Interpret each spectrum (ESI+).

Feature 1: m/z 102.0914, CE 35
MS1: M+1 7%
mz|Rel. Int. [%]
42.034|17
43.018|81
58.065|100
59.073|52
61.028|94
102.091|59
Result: Composition C5H12NO+; not identified further. Possibly formed in the source. Observed at 7.9 min.
Peak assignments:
42.034 C2H4N+
43.018 C2H3O+
58.065 C3H8N+
102.091 precursor

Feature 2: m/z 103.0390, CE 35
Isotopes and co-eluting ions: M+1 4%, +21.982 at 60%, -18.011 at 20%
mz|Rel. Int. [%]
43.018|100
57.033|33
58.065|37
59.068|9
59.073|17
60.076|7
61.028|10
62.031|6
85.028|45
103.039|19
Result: Composition C4H7O3+; not identified further. Possibly formed in the source. Observed at 7.9 min.
Peak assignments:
43.018 C2H3O+
57.033 C3H5O+
61.028 C2H5O2+
85.028 C4H5O2+
103.039 precursor

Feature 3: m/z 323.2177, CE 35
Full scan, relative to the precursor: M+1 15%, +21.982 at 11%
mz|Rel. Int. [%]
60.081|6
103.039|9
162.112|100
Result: Composition C14H31N2O6+; not identified further. Observed at 8.0 min.
Peak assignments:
60.081 C3H10N+
103.039 C4H7O3+
162.112 C7H16NO3+

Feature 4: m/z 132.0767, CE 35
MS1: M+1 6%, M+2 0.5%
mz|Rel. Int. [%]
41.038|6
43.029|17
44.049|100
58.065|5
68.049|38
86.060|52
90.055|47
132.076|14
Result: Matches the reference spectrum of Creatine. Formula C4H9N3O2, ion [M+H]+, structure CN(CC(=O)O)C(=N)N. (Organic acids and derivatives / Carboxylic acids and derivatives). Observed at 8.0 min.
Peak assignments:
44.049 C2H6N+
90.055 C3H8NO2+
132.076 precursor

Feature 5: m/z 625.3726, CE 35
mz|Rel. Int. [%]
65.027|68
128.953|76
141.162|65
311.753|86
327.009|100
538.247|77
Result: No annotation. Observed at 8.0 min.

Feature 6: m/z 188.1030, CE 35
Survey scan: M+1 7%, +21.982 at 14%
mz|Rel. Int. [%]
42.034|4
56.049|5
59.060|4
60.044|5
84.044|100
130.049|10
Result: Likely formula C7H13N3O3 ([M+H]+, ion C7H14N3O3+). Likely class: Carboxylic acids and derivatives. Observed at 8.0 min.
Peak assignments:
42.034 C2H4N+
56.049 C3H6N+
59.060 C2H7N2+
60.044 C2H6NO+
84.044 C4H6NO+
130.049 C5H8NO3+
Candidates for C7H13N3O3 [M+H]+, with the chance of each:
CC(=N)NC(=O)CCC(N)C(=O)O (in silico): 0.16
5-amino-2-(1-aminoethylideneamino)-5-oxopentanoic acid, CC(N)=NC(CCC(N)=O)C(=O)O: 0.06
N-acetyl-2-aminopentanediamide, CC(=O)NC(=O)C(N)CCC(N)=O: 0.05
CC(=O)NC(CCC(=N)N)C(=O)O (in silico): 0.04
other: 0.69

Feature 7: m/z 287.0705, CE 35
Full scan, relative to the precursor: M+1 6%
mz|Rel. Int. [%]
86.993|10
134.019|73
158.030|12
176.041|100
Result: No confident match or formula. Observed at 8.0 min.

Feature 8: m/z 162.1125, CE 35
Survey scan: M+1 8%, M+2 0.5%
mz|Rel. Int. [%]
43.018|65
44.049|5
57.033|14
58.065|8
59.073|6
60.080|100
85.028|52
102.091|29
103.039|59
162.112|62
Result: Composition C7H16NO3+; not identified further. Likely class: Organonitrogen compounds. Observed at 8.0 min.
Peak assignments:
43.018 C2H3O+
44.049 C2H6N+
57.033 C3H5O+
58.065 C3H8N+
60.080 C3H10N+
85.028 C4H5O2+
102.091 C5H12NO+
103.039 C4H7O3+
162.112 precursor

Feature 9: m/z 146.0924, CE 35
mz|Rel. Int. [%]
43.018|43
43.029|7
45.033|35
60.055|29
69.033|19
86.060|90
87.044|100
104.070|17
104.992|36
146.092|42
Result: Putatively 4-guanidinobutanoic acid (C5H11N3O2, [M+H]+): N=C(N)NCCCC(=O)O. (Organic acids and derivatives / Carboxylic acids and derivatives). Observed at 8.0 min.
Peak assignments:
43.018 C2H3O+
45.033 C2H5O+
69.033 C4H5O+
86.060 C4H8NO+
87.044 C4H7O2+ from *CCCC(=O)O
104.070 C4H10NO2+
146.092 precursor

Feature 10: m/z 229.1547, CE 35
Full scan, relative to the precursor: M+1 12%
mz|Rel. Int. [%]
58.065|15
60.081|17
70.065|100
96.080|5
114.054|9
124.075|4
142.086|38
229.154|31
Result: Composition C11H21N2O3+; not identified further. Likely class: Carboxylic acids and derivatives. Observed at 8.1 min.
Peak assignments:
58.065 C3H8N+
60.081 C3H10N+
70.065 C4H8N+
96.080 C6H10N+
114.054 C5H8NO2+
124.075 C7H10NO+
142.086 C7H12NO2+
229.154 precursor
Candidates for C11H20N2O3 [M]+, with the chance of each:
Tmap, CC(C(=O)N1CCCC1C(=O)[O-])[N+](C)(C)C: 0.30
other: 0.70

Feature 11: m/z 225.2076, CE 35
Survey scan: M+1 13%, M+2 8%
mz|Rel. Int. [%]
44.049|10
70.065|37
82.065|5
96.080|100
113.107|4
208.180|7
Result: Likely formula C12H24N4 ([M+H]+, ion C12H25N4+). Observed at 8.1 min.
Peak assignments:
44.049 C2H6N+
70.065 C4H8N+
82.065 C5H8N+
96.080 C6H10N+
113.107 C6H13N2+
208.180 C12H22N3+
Candidates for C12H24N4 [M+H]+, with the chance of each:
CC1CC2NC(C)NC3NC(C)CC(N1)C23: 0.16
5,12-dimethyl-1,4,8,11-tetrazacyclotetradeca-4,11-diene, CC1=NCCNCCC(C)=NCCNCC1: 0.08
CC1CC2NC(C)CC3NC(C)CC(N1)N32: 0.07
other: 0.69

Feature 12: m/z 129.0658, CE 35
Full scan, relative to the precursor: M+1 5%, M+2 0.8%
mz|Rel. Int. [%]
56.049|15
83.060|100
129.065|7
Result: Likely formula C5H8N2O2 ([M+H]+, ion C5H9N2O2+). Likely class: Carboxylic acids and derivatives. Observed at 8.2 min.
Peak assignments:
56.049 C3H6N+
83.060 C4H7N2+
129.065 precursor
Candidates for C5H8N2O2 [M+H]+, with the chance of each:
1,2,5,6-tetrahydropyrimidine-6-carboxylic acid, O=C(O)C1CC=NCN1: 0.10
1,4,5,6-tetrahydropyridazine-6-carboxylic acid, O=C(O)C1CCC=NN1: 0.07
2-Amino-4-cyanobutanoic acid, N#CCCC(N)C(=O)O: 0.05
other: 0.78

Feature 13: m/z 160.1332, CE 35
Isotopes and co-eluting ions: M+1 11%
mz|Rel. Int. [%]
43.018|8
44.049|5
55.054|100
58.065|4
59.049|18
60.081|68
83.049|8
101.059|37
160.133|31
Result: Composition C8H18NO2+; not identified further. Observed at 8.2 min.
Peak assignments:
43.018 C2H3O+
44.049 C2H6N+
55.054 C4H7+
58.065 C3H8N+
59.049 C3H7O+
60.081 C3H10N+
83.049 C5H7O+
101.059 C5H9O2+
160.133 precursor

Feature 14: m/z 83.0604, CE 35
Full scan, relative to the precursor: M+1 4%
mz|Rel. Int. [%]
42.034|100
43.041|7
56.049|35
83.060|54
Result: Composition C4H7N2+; not identified further. Observed at 8.2 min.
Peak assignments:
42.034 C2H4N+
56.049 C3H6N+
83.060 precursor

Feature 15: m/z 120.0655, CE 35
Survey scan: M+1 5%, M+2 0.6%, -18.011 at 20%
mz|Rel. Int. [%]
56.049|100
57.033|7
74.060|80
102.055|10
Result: Composition C4H10NO3+; not identified further. Likely class: Carboxylic acids and derivatives. Observed at 8.2 min.
Peak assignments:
56.049 C3H6N+
57.033 C3H5O+
74.060 C3H8NO+
102.055 C4H8NO2+

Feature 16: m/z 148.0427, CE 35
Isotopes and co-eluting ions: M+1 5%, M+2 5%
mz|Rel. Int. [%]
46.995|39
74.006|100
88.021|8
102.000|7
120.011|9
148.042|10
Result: Composition C5H10NO2S+; not identified further. Likely class: Carboxylic acids and derivatives. Observed at 8.3 min.
Peak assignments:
46.995 CH3S+
74.006 C2H4NS+
88.021 C3H6NS+
102.000 C3H4NOS+
120.011 C3H6NO2S+
148.042 precursor

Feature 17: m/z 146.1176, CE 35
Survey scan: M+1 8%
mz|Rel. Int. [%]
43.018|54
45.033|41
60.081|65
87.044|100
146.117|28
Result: Likely formula C7H16NO2 ([M]+, ion C7H16NO2+). Observed at 8.3 min.
Peak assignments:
43.018 C2H3O+
45.033 C2H5O+
60.081 C3H10N+
87.044 C4H7O2+
146.117 precursor
Candidates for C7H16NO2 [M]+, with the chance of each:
Deoxycarnitine, C[N+](C)(C)CCCC(=O)O: 0.37
Acetylcholine, CC(=O)OCC[N+](C)(C)C: 0.10
other: 0.53

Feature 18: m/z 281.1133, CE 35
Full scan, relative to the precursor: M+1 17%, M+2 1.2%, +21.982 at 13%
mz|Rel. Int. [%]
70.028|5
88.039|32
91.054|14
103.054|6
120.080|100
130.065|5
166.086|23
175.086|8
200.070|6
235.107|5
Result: [M+H]+, C13H16N2O5, NC(CC(=O)O)C(=O)NC(Cc1ccccc1)C(=O)O, Asp-Phe [level 2]. (Carboxylic acids and derivatives). Observed at 8.4 min.
Peak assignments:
70.028 C3H4NO+
88.039 C3H6NO2+
91.054 C7H7+ benzyl/tropylium
103.054 C8H7+
120.080 C8H10N+ phenylalanine immonium
130.065 C9H8N+
166.086 C9H12NO2+ from *NC(Cc1ccccc1)C(=O)O
175.086 C10H11N2O+
200.070 C12H10NO2+
235.107 C12H15N2O3+

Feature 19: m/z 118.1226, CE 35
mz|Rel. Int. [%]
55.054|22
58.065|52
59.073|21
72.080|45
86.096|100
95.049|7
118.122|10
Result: Composition C6H16NO+; not identified further. Observed at 8.4 min.
Peak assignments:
55.054 C4H7+
58.065 C3H8N+
72.080 C4H10N+
86.096 C5H12N+
118.122 precursor
Candidates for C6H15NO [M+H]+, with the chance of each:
N,N-diethylethanamine oxide, CC[N+]([O-])(CC)CC: 0.10
other: 0.90

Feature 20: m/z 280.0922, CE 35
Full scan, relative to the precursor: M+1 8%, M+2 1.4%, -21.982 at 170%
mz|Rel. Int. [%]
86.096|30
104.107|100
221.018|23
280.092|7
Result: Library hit: Glycero-3-phosphocholine; C8H20NO6P; [M+Na]+; C[N+](C)(C)CCOP(=O)([O-])OCC(O)CO. (Lipids and lipid-like molecules / Glycerophospholipids). Observed at 8.4 min.
Peak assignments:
86.096 C5H12N+
104.107 C5H14NO+ choline
221.018 C5H11NaO6P+ from *CCOP(=O)([O-])OCC(O)CO
280.092 precursor

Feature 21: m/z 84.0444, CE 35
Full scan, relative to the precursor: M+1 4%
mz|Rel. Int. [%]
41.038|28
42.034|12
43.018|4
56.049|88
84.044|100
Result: Composition C4H6NO+; not identified further. Possibly formed in the source. Observed at 8.5 min.
Peak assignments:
41.038 C3H5+
42.034 C2H4N+
43.018 C2H3O+
56.049 C3H6N+
84.044 precursor

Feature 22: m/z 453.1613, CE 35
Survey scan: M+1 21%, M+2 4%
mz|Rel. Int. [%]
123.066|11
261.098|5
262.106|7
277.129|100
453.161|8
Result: Likely formula C19H24N4O9 ([M+H]+, ion C19H25N4O9+). Likely class: Organooxygen compounds. Observed at 8.5 min.
Peak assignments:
123.066 C5H7N4+
261.098 C12H13N4O3+
262.106 C14H16NO4+
277.129 C13H17N4O3+
453.161 precursor

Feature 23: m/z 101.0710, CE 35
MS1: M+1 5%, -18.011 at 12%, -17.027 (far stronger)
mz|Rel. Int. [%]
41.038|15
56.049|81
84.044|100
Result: Composition C4H9N2O+; not identified further. Observed at 8.5 min.
Peak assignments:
41.038 C3H5+
56.049 C3H6N+
84.044 C4H6NO+

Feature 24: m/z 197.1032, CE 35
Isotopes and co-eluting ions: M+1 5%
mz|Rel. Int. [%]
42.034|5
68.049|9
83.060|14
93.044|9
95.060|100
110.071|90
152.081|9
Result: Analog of N-Acetylhistidine (CC(O)=NC(Cc1cnc[nH]1)C(=O)O); mass difference -0.9840, +HN -O. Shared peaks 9, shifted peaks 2. Likely C8H12N4O2, observed as [M+H]+. The link is tentative. Observed at 8.5 min.
Peak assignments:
42.034 C2H4N+
68.049 C4H6N+
83.060 C4H7N2+
93.044 C5H5N2+
95.060 C5H7N2+
110.071 C5H8N3+
152.081 C7H10N3O+

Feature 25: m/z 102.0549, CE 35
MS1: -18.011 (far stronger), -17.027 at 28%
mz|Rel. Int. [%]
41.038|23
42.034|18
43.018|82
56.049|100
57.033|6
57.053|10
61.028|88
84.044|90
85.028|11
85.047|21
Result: Composition C4H8NO2+; not identified further. Observed at 8.5 min.
Peak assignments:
41.038 C3H5+
42.034 C2H4N+
43.018 C2H3O+
56.049 C3H6N+
57.033 C3H5O+
61.028 C2H5O2+
84.044 C4H6NO+
85.028 C4H5O2+

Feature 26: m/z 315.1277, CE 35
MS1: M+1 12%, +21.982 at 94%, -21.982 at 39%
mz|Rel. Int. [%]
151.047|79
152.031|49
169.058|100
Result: Composition C10H20N4NaO6+; not identified further. Likely class: Carboxylic acids and derivatives. Observed at 8.5 min.
Peak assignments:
151.047 C5H8N2NaO2+
152.031 C5H7NNaO3+
169.058 C5H10N2NaO3+

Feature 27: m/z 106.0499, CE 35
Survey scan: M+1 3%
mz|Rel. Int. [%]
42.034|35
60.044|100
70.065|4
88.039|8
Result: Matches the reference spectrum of SERINE. Formula C3H7NO3, ion [M+H]+, structure NC(CO)C(=O)O. (Organic acids and derivatives > Carboxylic acids and derivatives). Observed at 8.5 min.
Peak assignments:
42.034 C2H4N+
60.044 C2H6NO+
88.039 C3H6NO2+

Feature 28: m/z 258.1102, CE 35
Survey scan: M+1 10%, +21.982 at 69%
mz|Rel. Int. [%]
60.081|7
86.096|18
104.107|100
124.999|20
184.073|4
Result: Unknown. Observed at 8.6 min.

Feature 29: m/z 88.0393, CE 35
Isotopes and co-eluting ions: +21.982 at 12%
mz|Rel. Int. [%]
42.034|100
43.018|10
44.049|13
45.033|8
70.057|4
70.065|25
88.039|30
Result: Composition C3H6NO2+; not identified further. Observed at 8.6 min.
Peak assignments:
42.034 C2H4N+
43.018 C2H3O+
44.049 C2H6N+
45.033 C2H5O+
88.039 precursor

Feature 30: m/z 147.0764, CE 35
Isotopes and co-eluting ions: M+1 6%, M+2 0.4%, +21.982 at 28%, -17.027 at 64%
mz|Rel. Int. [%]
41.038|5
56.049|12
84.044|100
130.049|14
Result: Level 2: Glutamine | C5H10N2O3 | [M+H]+ | N=C(O)CCC(N)C(=O)O. Compound class: Carboxylic acids and derivatives. Observed at 8.6 min.
Peak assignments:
56.049 C3H6N+
84.044 C4H6NO+
130.049 C5H8NO3+

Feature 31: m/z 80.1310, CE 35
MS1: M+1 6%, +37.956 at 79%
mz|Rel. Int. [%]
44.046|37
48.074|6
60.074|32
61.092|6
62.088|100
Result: Not annotated. Observed at 8.6 min.

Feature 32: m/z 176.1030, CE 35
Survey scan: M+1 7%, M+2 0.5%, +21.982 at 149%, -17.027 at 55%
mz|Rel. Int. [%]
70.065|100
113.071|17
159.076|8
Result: C6H13N3O3, seen as [M+H]+. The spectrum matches Citrulline, NC(=O)NCCCC(N)C(=O)O (MSI level 2). Belongs to Organic acids and derivatives / Carboxylic acids and derivatives. Observed at 8.7 min.
Peak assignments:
70.065 C4H8N+
113.071 C5H9N2O+
159.076 C6H11N2O3+

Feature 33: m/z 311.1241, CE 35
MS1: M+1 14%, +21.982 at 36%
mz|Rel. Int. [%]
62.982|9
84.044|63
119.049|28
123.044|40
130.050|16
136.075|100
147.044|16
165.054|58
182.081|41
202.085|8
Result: Level 2: Glutamyltyrosine | C14H18N2O6 | [M+H]+ | NC(CCC(O)=NC(Cc1ccc(O)cc1)C(=O)O)C(=O)O Regioisomers cannot be ruled out by MS2. Class: Carboxylic acids and derivatives. Observed at 8.8 min.
Peak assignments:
84.044 C4H6NO+
119.049 C8H7O+
123.044 C7H7O2+
130.050 C5H8NO3+
136.075 C8H10NO+ tyrosine immonium
147.044 C9H7O2+
165.054 C9H9O3+ from *C(Cc1ccc(O)cc1)C(=O)O
182.081 C9H12NO3+
202.085 C12H12NO2+

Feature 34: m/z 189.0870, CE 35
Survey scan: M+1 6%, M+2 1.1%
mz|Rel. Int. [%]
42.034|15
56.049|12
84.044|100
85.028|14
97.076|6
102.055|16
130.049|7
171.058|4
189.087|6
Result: Likely formula C7H12N2O4 ([M+H]+, ion C7H13N2O4+). Likely class: Carboxylic acids and derivatives. Observed at 8.8 min.
Peak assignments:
42.034 C2H4N+
56.049 C3H6N+
84.044 C4H6NO+
85.028 C4H5O2+
97.076 C5H9N2+
102.055 C4H8NO2+
130.049 C5H8NO3+
189.087 precursor
Candidates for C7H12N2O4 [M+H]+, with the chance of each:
2-(1-aminoethylideneamino)pentanedioic acid, CC(N)=NC(CCC(=O)O)C(=O)O: 0.27
2-(ethyldiazenyl)pentanedioic acid, CCN=NC(CCC(=O)O)C(=O)O: 0.10
2-(methyliminomethylamino)pentanedioic acid, CN=CNC(CCC(=O)O)C(=O)O: 0.08
other: 0.55

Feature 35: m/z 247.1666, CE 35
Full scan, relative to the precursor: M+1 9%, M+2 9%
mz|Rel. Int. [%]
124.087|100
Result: Composition C12H19N6+; not identified further. Observed at 8.8 min.
Peak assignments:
124.087 C6H10N3+

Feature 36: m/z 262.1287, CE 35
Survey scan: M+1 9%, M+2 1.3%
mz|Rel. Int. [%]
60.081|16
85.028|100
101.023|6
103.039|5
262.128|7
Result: [M+H]+ of CAR 4:1;O2, C11H19NO6; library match, given at the level the spectrum supports. Only the carbons, unsaturation and extra oxygens of the chain are known. Belongs to acylcarnitine. Observed at 8.9 min.
Peak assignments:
60.081 C3H10N+
85.028 C4H5O2+
101.023 C4H5O3+
103.039 C4H7O3+
262.128 precursor

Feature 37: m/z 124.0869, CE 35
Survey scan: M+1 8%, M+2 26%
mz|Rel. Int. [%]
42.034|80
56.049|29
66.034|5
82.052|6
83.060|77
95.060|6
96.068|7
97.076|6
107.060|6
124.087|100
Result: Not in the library, but it fragments like 2,3,5-Trimethylpyrazine (Cc1cnc(C)c(C)n1) offset by +0.9952 = +N -CH. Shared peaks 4, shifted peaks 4. Ion C6H10N3+, neutral C6H9N3. The link is tentative. Observed at 8.9 min.
Peak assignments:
42.034 C2H4N+
56.049 C3H6N+
66.034 C4H4N+
83.060 C4H7N2+
95.060 C5H7N2+
97.076 C5H9N2+
107.060 C6H7N2+
124.087 precursor

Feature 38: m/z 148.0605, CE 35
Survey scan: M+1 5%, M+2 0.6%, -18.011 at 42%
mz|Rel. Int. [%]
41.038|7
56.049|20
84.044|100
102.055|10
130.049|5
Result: [M+H]+ of glutamic acid (C5H9NO4); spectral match. NC(CCC(=O)O)C(=O)O. Class: Organic acids and derivatives / Carboxylic acids and derivatives. Observed at 8.9 min.
Peak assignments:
41.038 C3H5+
56.049 C3H6N+
84.044 C4H6NO+
102.055 C4H8NO2+

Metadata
Organism or sample type: Homo sapiens
Acquired on: Thermo Orbitrap Fusion Lumos Tribrid
Material: bone marrow serum
Treatment: CD19 CAR T cell therapy
Clinical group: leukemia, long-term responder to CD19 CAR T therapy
Time: day 28 after CAR T infusion
Method: HILIC positive
This injection: sample source: Bone marrow serum
Study: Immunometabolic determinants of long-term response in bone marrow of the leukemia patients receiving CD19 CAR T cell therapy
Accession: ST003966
